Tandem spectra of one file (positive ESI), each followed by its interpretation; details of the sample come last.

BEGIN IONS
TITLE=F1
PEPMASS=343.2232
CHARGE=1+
69.0694 26 C5H9+
81.0693 39 C6H9+
95.0852 25 C7H11+
143.0843 26 C11H11+
145.1001 25
157.0999 40 C12H13+
171.0791 39 C12H11O+
171.1152 28 C13H15+
185.0945 30 C13H13O+
185.1314 24 C14H17+
199.1100 31 C14H15O+
199.1465 54 C15H19+
209.1310 23 C16H17+
227.1409 50 C16H19O+
241.1564 25 C17H21O+
255.2083 25 C19H27+
283.2030 100 C20H27O+
284.2060 25
END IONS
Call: Composition C22H31O3+; not identified further. tR 8.7 min.

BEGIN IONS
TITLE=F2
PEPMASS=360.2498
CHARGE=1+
69.0692 100 C5H9+
81.0690 54 C6H9+
105.0684 31 C8H9+
109.1004 42 C8H13+
131.0858 42
143.0842 55 C11H11+
145.1002 43
147.0796 35 C10H11O+
171.1153 39 C13H15+
173.0954 31 C12H13O+
183.1160 33 C14H15+
199.1104 37 C14H15O+
209.1319 31
215.1420 34 C15H19O+
217.1209 75 C14H17O2+
227.1396 34
283.2032 53 C20H27O+
301.2153 36 C20H29O2+
END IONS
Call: Composition C22H34NO3+; not identified further. tR 6.8 min.

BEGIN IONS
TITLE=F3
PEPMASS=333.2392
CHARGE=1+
55.0537 13 C4H7+
69.0693 100 C5H9+
79.0538 15 C6H7+
81.0693 45 C6H9+
91.0539 29 C7H7+
93.0695 28 C7H9+
95.0853 20 C7H11+
105.0693 27 C8H9+
107.0847 19 C8H11+
109.1005 21 C8H13+
119.0845 27 C9H11+
131.0846 30 C10H11+
143.0843 23 C11H11+
145.1001 28
157.0998 24 C12H13+
171.1154 16 C13H15+
185.1312 13 C14H17+
199.1468 14 C15H19+
END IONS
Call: Composition C21H33O3+; not identified further. tR 8.6 min.

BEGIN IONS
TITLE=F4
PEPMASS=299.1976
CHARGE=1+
55.0538 28 C4H7+
69.0693 100 C5H9+
81.0695 63 C6H9+
93.0702 35 C7H9+
105.0694 52 C8H9+
119.0848 32 C9H11+
131.0844 37 C10H11+
143.0845 53 C11H11+
145.1006 47
147.1154 28 C11H15+
155.0840 36 C12H11+
157.0992 36
159.1158 33 C12H15+
169.1004 37 C13H13+
171.1161 38 C13H15+
183.1154 29 C14H15+
185.1309 33 C14H17+
197.1304 48 C15H17+
END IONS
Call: Composition C20H27O2+; not identified further. tR 7.7 min.

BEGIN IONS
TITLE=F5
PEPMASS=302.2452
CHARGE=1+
57.0695 16 C4H9+
69.0693 100 C5H9+
79.0538 17 C6H7+
81.0693 41 C6H9+
91.0541 24 C7H7+
93.0693 26 C7H9+
95.0857 17 C7H11+
105.0693 43 C8H9+
109.1008 17 C8H13+
119.0846 36 C9H11+
131.0840 24 C10H11+
133.1003 46
145.1005 29
147.0798 21 C10H11O+
147.1159 27 C11H15+
159.1162 17 C12H15+
173.1316 18 C13H17+
302.2459 28 C20H32NO+ precursor
END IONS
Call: Composition C20H32NO+; not identified further. tR 7.3 min.

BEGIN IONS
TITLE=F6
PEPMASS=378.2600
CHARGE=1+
69.0694 100 C5H9+
81.0694 79 C6H9+
95.0848 42 C7H11+
109.1005 58 C8H13+
131.0847 43 C10H11+
143.0847 49 C11H11+
157.1000 69 C12H13+
171.1152 48 C13H15+
175.1103 86 C12H15O+
183.1151 44 C14H15+
185.1310 86 C14H17+
197.1313 52 C15H17+
199.1467 65 C15H19+
201.1257 66 C14H17O+
209.1304 51
227.1408 51
265.1923 47 C20H25+
283.2029 66 C20H27O+
END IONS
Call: Likely formula C22H32O4 ([M+NH4]+, ion C22H36NO4+). tR 9.4 min.

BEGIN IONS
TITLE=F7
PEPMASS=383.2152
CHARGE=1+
69.0693 10 C5H9+
81.0695 10 C6H9+
95.0852 4 C7H11+
105.0693 3
107.0851 5 C8H11+
109.1002 9 C8H13+
119.0845 3
133.1006 5
135.0796 10 C9H11O+
135.1158 4
145.1001 3
283.2041 3
323.1951 12 C20H28NaO2+
325.2088 4
341.2055 100 C20H30NaO3+
342.2091 22
343.2203 5
383.2164 26 C22H32NaO4+ precursor
END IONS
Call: Likely formula C22H32O4 ([M+Na]+, ion C22H32NaO4+). tR 9.3 min.

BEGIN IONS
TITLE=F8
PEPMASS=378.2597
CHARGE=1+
69.0693 34 C5H9+
81.0695 18 C6H9+
91.0540 16 C7H7+
105.0692 34 C8H9+
119.0847 17 C9H11+
133.1001 18
145.1001 25
147.1157 19 C11H15+
177.0898 27 C11H13O2+
191.1051 18 C12H15O2+
201.1621 25 C15H21+
219.1361 39 C14H19O2+
231.1360 16 C15H19O2+
233.1516 82 C15H21O2+
245.1515 100 C16H21O2+
246.1548 20
255.2083 18 C19H27+
301.2132 50 C20H29O2+
END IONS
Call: Likely formula C22H32O4 ([M+NH4]+, ion C22H36NO4+). tR 9.8 min.

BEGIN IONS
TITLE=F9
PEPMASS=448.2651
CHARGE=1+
69.0693 38 C5H9+
81.0694 22 C6H9+
210.0745 76 C10H12NO4+
238.1054 31 C12H16NO4+
244.0951 19 C14H14NO3+
262.1053 63 C14H16NO4+
274.1049 42 C15H16NO4+
276.1195 19
278.1371 17 C15H20NO4+
288.1208 87 C16H18NO4+
289.1235 16
302.1357 100 C17H20NO4+
303.1410 20
306.1311 25 C16H20NO5+
330.1667 16 C19H24NO4+
332.1814 16
412.2438 75 C25H34NO4+
413.2480 18
END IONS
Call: Likely formula C25H37NO6 ([M+H]+, ion C25H38NO6+). tR 7.8 min.

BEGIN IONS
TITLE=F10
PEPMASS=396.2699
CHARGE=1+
69.0694 9 C5H9+
81.0693 12 C6H9+
93.0696 7 C7H9+
95.0851 9 C7H11+
107.0847 6 C8H11+
145.1002 7
157.1000 7 C12H13+
171.0794 7 C12H11O+
185.1312 7 C14H17+
189.1262 6 C13H17O+
199.1469 16 C15H19+
227.1414 21
241.1565 11
255.1722 7
255.2087 18 C19H27+
283.2031 100 C20H27O+
284.2067 25
301.2135 8 C20H29O2+
END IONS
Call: Likely formula C22H34O5 ([M+NH4]+, ion C22H38NO5+). tR 8.9 min.
Ranked candidates for C22H34O5 [M+NH4]+: CC(=O)OC1CC(C)C2CC2C2=C(C(O)OC2O)C1C(C)CCC=C(C)C (0.10) | CC(=O)OC1CC(C(C)C)C2CC(O)C(C)C3(O)CC(=O)C(C)=C3CC12C (0.04) | other (0.86)

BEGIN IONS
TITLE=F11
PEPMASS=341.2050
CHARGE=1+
69.0692 23 C5H9+
81.0691 38 C6H9+
107.0848 20 C8H11+
119.0849 20 C9H11+
157.0999 43 C12H13+
171.0795 24 C12H11O+
171.1158 26 C13H15+
185.0943 29 C13H13O+
185.1318 26 C14H17+
199.1104 26 C14H15O+
199.1463 44 C15H19+
223.1462 19 C17H19+
227.1413 46 C16H19O+
241.1564 20 C17H21O+
255.2088 27 C19H27+
283.2030 94 C20H27O+
301.2139 22 C20H29O2+
341.2054 100 C20H30NaO3+ precursor
END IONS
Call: Likely formula C20H30O3 ([M+Na]+, ion C20H30NaO3+). tR 9.2 min.

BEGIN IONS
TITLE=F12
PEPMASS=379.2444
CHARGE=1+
69.0694 100 C5H9+
81.0691 66 C6H9+
83.0850 37 C6H11+
95.0852 39 C7H11+
109.1006 42 C8H13+
121.1000 39
131.0847 52 C10H11+
143.0850 57 C11H11+
145.1006 39
147.0793 35 C10H11O+
157.1004 40 C12H13+
171.1153 39 C13H15+
185.1307 36 C14H17+
195.1152 37 C15H15+
199.1458 43
209.1311 61
265.1925 55 C20H25+
283.2028 96 C20H27O+
END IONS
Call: Likely formula C22H34O5 ([M+H]+, ion C22H35O5+). tR 8.0 min.

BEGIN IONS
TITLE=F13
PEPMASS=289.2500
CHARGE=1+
67.0537 13 C5H7+
69.0694 46 C5H9+
79.0537 13 C6H7+
81.0693 100 C6H9+
83.0852 20 C6H11+
93.0695 38 C7H9+
95.0852 61 C7H11+
105.0694 15 C8H9+
107.0848 37 C8H11+
109.1005 27 C8H13+
119.0847 16 C9H11+
121.1003 31
135.1158 20 C10H15+
147.1156 14 C11H15+
149.1314 16 C11H17+
159.1156 14 C12H15+
161.1311 15 C12H17+
175.1467 15 C13H19+
END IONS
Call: Composition C20H33O+; not identified further. tR 9.4 min.

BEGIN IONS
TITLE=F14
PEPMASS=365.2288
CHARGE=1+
69.0688 48 C5H9+
81.0701 36 C6H9+
95.0852 24 C7H11+
109.1007 100 C8H13+
131.0852 46 C10H11+
133.0999 22
143.0844 30 C11H11+
145.0995 40
155.0842 48 C12H11+
157.0991 37
159.1156 39 C12H15+
163.0725 29
171.1163 22 C13H15+
173.1299 27
195.1132 32
197.1321 34 C15H17+
225.1272 23
325.2102 29
END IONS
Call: Composition C21H33O5+; not identified further. tR 7.1 min.

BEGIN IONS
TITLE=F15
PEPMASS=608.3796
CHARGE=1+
45.0331 30
73.0284 3
73.0645 5 C4H9O+
87.0431 11 C4H7O2+
89.0595 88 C4H9O2+
107.0700 9
131.0689 4
133.0850 100 C6H13O3+
134.0883 6
175.0961 4
177.1112 36 C8H17O4+
221.1385 4
239.1480 3
305.2446 3
309.1872 3
325.2085 4
591.3566 6
592.3546 3
END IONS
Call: [M+NH4]+ of C26H54O14. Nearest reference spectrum HO-PEG13-OH, OCCOCCOCCOCCOCCOCCOCCOCCOCCOCCOCCOCCOCCO; the fit is partial, so an isomer is as likely. tR 5.8 min.

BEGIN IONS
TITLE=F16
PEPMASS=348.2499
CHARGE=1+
69.0694 100 C5H9+
81.0697 50 C6H9+
91.0540 27 C7H7+
93.0700 26 C7H9+
95.0852 20 C7H11+
98.9836 99
107.0845 21 C8H11+
109.1006 31 C8H13+
119.0847 26 C9H11+
131.0841 25 C10H11+
134.0953 23 C9H12N+
140.0703 26 C7H10NO2+
143.0849 21 C11H11+
145.1004 32
147.0792 25 C10H11O+
202.1219 34 C13H16NO+
220.1310 32 C13H18NO2+
348.2499 27 C21H34NO3+ precursor
END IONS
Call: Composition C21H34NO3+; not identified further. tR 8.3 min.

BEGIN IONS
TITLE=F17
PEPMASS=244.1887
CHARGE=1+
55.0539 36 C4H7+
57.0693 28 C4H9+
67.0539 24 C5H7+
69.0695 38 C5H9+
71.0857 22 C5H11+
81.0696 71 C6H9+
83.0850 100 C6H11+
93.0698 28 C7H9+
95.0852 53 C7H11+
97.1004 46 C7H13+
107.0848 45 C8H11+
121.1000 37
163.1475 62 C12H19+
173.1311 34 C13H17+
180.1735 96 C12H22N+
181.1566 32 C12H21O+
198.1812 25
226.1775 29
END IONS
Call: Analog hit: Brassylic acid | O=C(O)CCCCCCCCCCCC(=O)O | [M+H]+ | delta -0.9840 | +HN -O. Likely C13H25NO3, observed as [M+H]+. Most simply O replaced by NH (such as acid to amide), position undetermined. The link is tentative. tR 7.1 min.

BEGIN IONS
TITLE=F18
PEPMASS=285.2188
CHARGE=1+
67.0535 30 C5H7+
69.0694 78 C5H9+
81.0695 100 C6H9+
93.0698 37 C7H9+
95.0854 45 C7H11+
105.0691 47 C8H9+
107.0851 38 C8H11+
131.0846 42 C10H11+
143.0846 37 C11H11+
145.1002 41
157.1002 54 C12H13+
159.1156 39 C12H15+
171.1156 43 C13H15+
185.1312 35 C14H17+
199.1463 45 C15H19+
227.1415 35 C16H19O+
283.2033 62
285.2188 37 C20H29O+ precursor
END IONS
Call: Composition C20H29O+; not identified further. tR 8.8 min.

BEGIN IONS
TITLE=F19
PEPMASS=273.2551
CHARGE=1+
67.0537 13 C5H7+
69.0693 48 C5H9+
81.0694 100 C6H9+
83.0851 16 C6H11+
93.0695 46 C7H9+
95.0852 73 C7H11+
107.0849 36 C8H11+
109.1006 35 C8H13+
121.1002 25
123.1158 21 C9H15+
135.1157 20 C10H15+
137.1313 24 C10H17+
149.1314 83 C11H17+
161.1314 15 C12H17+
163.1468 20 C12H19+
189.1624 16 C14H21+
203.1778 13 C15H23+
217.1933 13 C16H25+
END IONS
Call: Composition C20H33+; not identified further. tR 10.3 min.

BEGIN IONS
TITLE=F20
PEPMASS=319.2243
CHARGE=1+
69.0692 100 C5H9+
81.0695 57 C6H9+
95.0852 61 C7H11+
105.0692 40 C8H9+
131.0845 52 C10H11+
143.0845 74 C11H11+
145.1003 57
155.0846 41 C12H11+
157.0994 71 C12H13+
171.1157 51 C13H15+
185.1320 50 C14H17+
195.1153 39
199.1468 47 C15H19+
209.1310 54
227.1410 42
255.2087 40 C19H27+
265.1929 50 C20H25+
283.2038 59 C20H27O+
END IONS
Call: Composition C20H31O3+; not identified further. tR 7.3 min.

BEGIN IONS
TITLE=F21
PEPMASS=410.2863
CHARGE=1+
69.0692 7 C5H9+
81.0693 9 C6H9+
95.0853 7 C7H11+
107.0847 7 C8H11+
157.1000 5 C12H13+
171.0791 7 C12H11O+
189.1264 5 C13H17O+
199.1103 5 C14H15O+
199.1467 14 C15H19+
201.1258 5 C14H17O+
209.1306 5 C16H17+
227.1411 23
241.1566 11
255.1724 7
255.2085 17
265.1928 7 C20H25+
283.2031 100 C20H27O+
284.2065 27
END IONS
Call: Likely formula C23H36O5 ([M+NH4]+, ion C23H40NO5+). tR 9.4 min.

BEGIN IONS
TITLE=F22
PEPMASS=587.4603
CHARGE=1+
69.0691 25 C5H9+
81.0694 41 C6H9+
93.0696 18 C7H9+
95.0853 25 C7H11+
109.1007 23 C8H13+
133.1003 22
135.1160 21 C10H15+
145.1003 18
147.1157 30 C11H15+
159.1154 27 C12H15+
161.1313 43 C12H17+
173.1307 19 C13H17+
175.1469 34 C13H19+
241.1929 43 C18H25+
259.2030 62 C18H27O+
311.2551 100 C19H35O3+
312.2587 21
333.2388 33 C21H33O3+
END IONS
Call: Tentative composition C37H63O5+. tR 11.3 min.

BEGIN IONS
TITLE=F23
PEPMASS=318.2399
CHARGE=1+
67.0535 25 C5H7+
69.0691 100 C5H9+
80.0491 22 C5H6N+
81.0699 39 C6H9+
93.0698 25 C7H9+
95.0843 30 C7H11+
96.0432 23 C5H6NO+
105.0690 37 C8H9+
107.0848 19 C8H11+
109.1003 57 C8H13+
119.0854 21 C9H11+
131.0846 26 C10H11+
145.1012 29
148.0742 18 C9H10NO+
150.0898 20 C9H12NO+
160.1107 20 C11H14N+
191.1039 18
202.1585 18 C14H20N+
END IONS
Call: Likely formula C20H31NO2 ([M+H]+, ion C20H32NO2+). tR 6.6 min.
Ranked candidates for C20H31NO2 [M+H]+: CC(C)=CCCC(C)C1C2=C(C(=O)NC2)C2CC2C(C)CC1O (0.16) | CC(C)(O)C(=O)CC12CCC3C(C)(C)CCCC3(C)C1=CC=N2 (0.05) | other (0.79)

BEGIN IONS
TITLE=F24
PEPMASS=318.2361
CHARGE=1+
55.0536 26 C4H7+
67.0540 24 C5H7+
69.0694 100 C5H9+
81.0695 63 C6H9+
91.0537 28 C7H7+
93.0695 26 C7H9+
95.0849 31 C7H11+
107.0848 31 C8H11+
109.1005 70 C8H13+
119.0846 29 C9H11+
131.0829 24
145.0998 29
146.0960 34 C10H12N+
150.0905 46 C9H12NO+
176.1053 39
190.1219 45 C12H16NO+
202.1582 26 C14H20N+
300.2289 33
END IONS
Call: Ion C15H32N3O4+; neutral C15H31N3O4, RDBE 2; structure open. tR 6.7 min.

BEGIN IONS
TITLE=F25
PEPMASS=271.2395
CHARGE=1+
69.0693 79 C5H9+
81.0695 100 C6H9+
93.0696 64 C7H9+
95.0852 60 C7H11+
105.0692 32 C8H9+
107.0848 71 C8H11+
109.1005 47 C8H13+
119.0848 34 C9H11+
135.1158 38 C10H15+
145.0999 38
149.1313 33 C11H17+
159.1154 66 C12H15+
161.1311 39 C12H17+
173.1313 75 C13H17+
187.1466 48 C14H19+
201.1621 46 C15H21+
215.1777 65 C16H23+
271.2393 86 C20H31+ precursor
END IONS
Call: Composition C20H31+; not identified further. Another ion of the same compound would help confirm this. tR 9.9 min.

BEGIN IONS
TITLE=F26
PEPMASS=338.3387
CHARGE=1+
55.0538 46 C4H7+
57.0694 64 C4H9+
67.0538 21 C5H7+
69.0694 79 C5H9+
71.0851 43 C5H11+
81.0694 48 C6H9+
83.0851 100 C6H11+
85.1008 19 C6H13+
86.0598 19 C4H8NO+
93.0697 16 C7H9+
95.0852 32 C7H11+
97.0640 20 C6H9O+
97.1008 46 C7H13+
100.0752 23 C5H10NO+
109.1003 17 C8H13+
111.0799 16 C7H11O+
114.0903 22 C6H12NO+
135.1158 22 C10H15+
END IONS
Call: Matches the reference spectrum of FA 22:1 amide: C22H43NO, ion [M+H]+. tR 11.1 min.

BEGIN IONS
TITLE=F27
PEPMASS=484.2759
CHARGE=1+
220.1069 9 C11H14N3O2+
342.2124 8
344.2289 10
370.2074 22
372.2247 20 C21H30N3O3+
388.2343 10 C25H30N3O+
390.2518 11 C25H32N3O+
406.2489 17
408.2612 20 C25H34N3O2+
408.2984 16
416.2142 28 C22H30N3O5+
420.2600 9
422.2800 7
438.2704 100 C26H36N3O3+
439.2733 17
440.2868 21 C26H38N3O3+
452.2477 10
484.2767 43 C27H38N3O5+ precursor
END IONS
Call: Tentative composition C27H38N3O5+. tR 7.0 min.

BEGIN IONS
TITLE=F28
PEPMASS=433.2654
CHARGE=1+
69.0693 34 C5H9+
81.0692 38 C6H9+
123.1158 37 C9H15+
188.0687 28 C11H10NO2+
195.0748 100 C9H11N2O3+
201.1003 31 C12H13N2O+
223.1062 52 C11H15N2O3+
229.1314 39 C14H17N2O+
230.0795 58 C13H12NO3+
243.1472 29 C15H19N2O+
247.1054 56 C13H15N2O3+
256.0956 30
259.1053 34 C14H15N2O3+
273.1211 88 C15H17N2O3+
287.1358 49
291.1317 40 C15H19N2O4+
317.1819 33
397.2443 82 C24H33N2O3+
END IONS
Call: Composition C24H37N2O5+; not identified further. tR 7.4 min.

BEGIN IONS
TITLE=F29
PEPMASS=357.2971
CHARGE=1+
55.0537 42 C4H7+
57.0694 30 C4H9+
67.0536 75 C5H7+
69.0692 90 C5H9+
81.0698 100 C6H9+
83.0851 96 C6H11+
93.0690 27 C7H9+
95.0851 85 C7H11+
97.1004 32 C7H13+
107.0846 43 C8H11+
109.1006 53 C8H13+
111.1155 26 C8H15+
121.0999 52
135.1156 60 C10H15+
149.1311 32 C11H17+
247.2390 50
265.2513 37 C18H33O+
339.2858 22 C21H39O3+
END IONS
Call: Lipid MG 18:1 (C21H40O4, [M+H]+); chains and positions are not fixed. tR 10.2 min.

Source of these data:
Organisms in the study include: Taonia atomaria, Dictyota dichotoma, Dictyota spiralis, Padina pavonica
Mass spectrometer: HR-LCMS q-Tof
Material: brown alga thallus
Project: 4 seaweed surface and total metabolome Villefranche CMAPO project
Accession: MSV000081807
